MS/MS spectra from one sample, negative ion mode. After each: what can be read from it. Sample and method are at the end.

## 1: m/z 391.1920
  [391.1919, 100] (C25H27O4- (precursor))
  [373.1804, 8] (C25H25O3- (H2O lost))
  [348.2054, 3]
  [347.2018, 16] (C24H27O2- (CO2 lost))
  [345.1873, 2] (C24H25O2- (CH2O2 lost))
  [277.1236, 4] (C19H17O2- (C6H10O2 lost))
  [263.1085, 4] (C18H15O2- (C7H12O2 lost))
  [238.0998, 5] (C16H14O2-•)
  [237.0920, 11] (C16H13O2- (C9H14O2 lost))
  [226.0995, 7] (C15H14O2-•)
  [225.0924, 21] (C15H13O2- (C10H14O2 lost))
  [213.0921, 4] (C14H13O2- (C11H14O2 lost))
  [147.0460, 2] (C9H7O2-)
  [135.0454, 7] (C8H7O2-)
  [122.0378, 2]
  [121.0294, 1] (C7H5O2-)
  [107.0501, 3] (C7H7O-)
  [59.0137, 2] (C2H3O2-)
Assignment: Composition C25H27O4-; not identified further. (p = 1.00). Energy setting: 27.5.

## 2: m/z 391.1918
  [391.1932, 16] (C25H27O4- (precursor))
  [374.1839, 15]
  [373.1810, 100] (C25H25O3- (H2O lost))
  [347.2019, 5] (C24H27O2- (CO2 lost))
  [329.1905, 5]
  [303.1753, 6] (C22H23O- (C3H4O3 lost))
  [270.1264, 5]
  [267.0668, 7] (C16H11O4- (C9H16 lost))
  [259.1132, 4] (C19H15O- (C6H12O3 lost))
  [238.1366, 6]
  [225.1283, 5] (C16H17O- (C9H10O3 lost))
  [223.0768, 8] (C15H11O2- (C10H16O2 lost))
  [169.0662, 5] (C12H9O-)
  [123.0818, 5] (C8H11O-)
  [119.0502, 5] (C8H7O-)
Assignment: Composition C25H27O4-; not identified further. (p = 0.98). Energy setting: 27.5.

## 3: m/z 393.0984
  [393.0977, 100] (C22H17O7- (precursor))
  [378.0737, 14]
  [366.1060, 6]
  [365.1029, 53] (C21H17O6- (CO lost))
  [351.0842, 6]
  [350.0796, 40] (C20H14O6-•)
  [349.0721, 8] (C20H13O6- (C2H4O lost))
  [322.0840, 6]
  [321.0762, 6]
  [277.0871, 5] (C18H13O3- (C4H4O4 lost))
  [201.0555, 10] (C12H9O3- (C10H8O4 lost))
  [177.0193, 10] (C9H5O4-)
  [176.0117, 10]
  [163.0041, 6]
  [157.0661, 11] (C11H9O-)
  [149.0245, 16] (C8H5O3-)
  [148.0166, 14]
  [59.0138, 6] (C2H3O2-)
Assignment: Composition C22H17O7-; not identified further. (p = 0.99). Energy setting: 27.5.

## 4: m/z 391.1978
  [349.1870, 26] (C16H29O8- (C2H2O lost))
  [331.1755, 7]
  [161.0457, 13] (C6H9O5-)
  [143.1080, 6] (C8H15O2-)
  [141.0923, 17] (C8H13O2-)
  [119.0350, 5] (C4H7O4-)
  [113.0247, 14] (C5H5O3-)
  [101.0246, 27] (C4H5O3-)
  [99.0088, 4] (C4H3O3-)
  [89.0246, 13] (C3H5O3-)
  [87.0089, 10] (C3H3O3-)
  [85.0296, 12] (C4H5O2-)
  [83.0139, 6] (C4H3O2-)
  [73.0295, 21] (C3H5O2-)
  [71.0139, 38] (C3H3O2-)
  [59.0138, 100] (C2H3O2-)
Assignment: C18H31O9-; most likely C18H32O9 as [M-H]-. No structure assigned. (p = 0.96). Energy setting: 27.5.

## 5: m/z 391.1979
  [275.0927, 19] (C15H15O5- (C3H16O4 lost))
  [231.1027, 6]
  [134.0376, 7]
  [133.0296, 5] (C8H5O2-)
  [71.0139, 8] (C3H3O2-)
  [59.0139, 100] (C2H3O2-)
Assignment: Formula C16H28O7 ([M+CH3COO]-), rings plus double bonds: 3. No structure assigned. Energy setting: 27.5.

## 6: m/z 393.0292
  [393.0293, 12] (C17H13O9S- (precursor))
  [314.0756, 13]
  [313.0721, 100] (C17H13O6- (SO3 lost))
  [299.0516, 9]
  [298.0485, 75] (C16H10O6-•)
  [283.0251, 33]
  [255.0300, 27]
  [227.0354, 6] (C13H7O4- (C4H6O5S lost))
  [211.0403, 5] (C13H7O3- (C4H6O6S lost))
  [209.1185, 5]
  [59.0139, 8] (C2H3O2-)
Assignment: C17H13O9S-; most likely C17H14O9S as [M-H]-. No structure assigned. (p = 0.95). Energy setting: 27.5.

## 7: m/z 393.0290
  [393.0287, 5] (C17H13O9S- (precursor))
  [314.0757, 11]
  [313.0720, 100] (C17H13O6- (SO3 lost))
  [299.0517, 9]
  [298.0485, 72] (C16H10O6-•)
  [283.0250, 12]
  [255.0301, 20]
  [226.0638, 14] (C14H10O3-•)
  [211.0404, 14] (C13H7O3- (C4H6O6S lost))
Assignment: C17H13O9S-; most likely C17H14O9S as [M-H]-. No structure assigned. (p = 0.93). Energy setting: 27.5.

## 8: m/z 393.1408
  [393.1412, 19] (C16H25O11- (precursor))
  [267.0725, 4] (C9H15O9- (C7H10O2 lost))
  [254.0679, 5]
  [249.0619, 9] (C9H13O8- (C7H12O3 lost))
  [213.1135, 6] (C11H17O4- (C5H8O7 lost))
  [160.0981, 10]
  [143.0714, 7] (C7H11O3-)
  [119.0353, 4] (C4H7O4-)
  [113.0246, 13] (C5H5O3-)
  [101.0244, 7] (C4H5O3-)
  [89.0246, 11] (C3H5O3-)
  [85.0296, 9] (C4H5O2-)
  [75.0088, 7] (C2H3O3-)
  [73.0295, 5] (C3H5O2-)
  [71.0139, 20] (C3H3O2-)
  [59.0139, 100] (C2H3O2-)
Assignment: Ion formula probably C16H25O11-. (p = 0.82). Energy setting: 27.5.

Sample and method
Organism listed for the study: Amorpha fruticosa
Mass spectrometer: Q Exactive
Title: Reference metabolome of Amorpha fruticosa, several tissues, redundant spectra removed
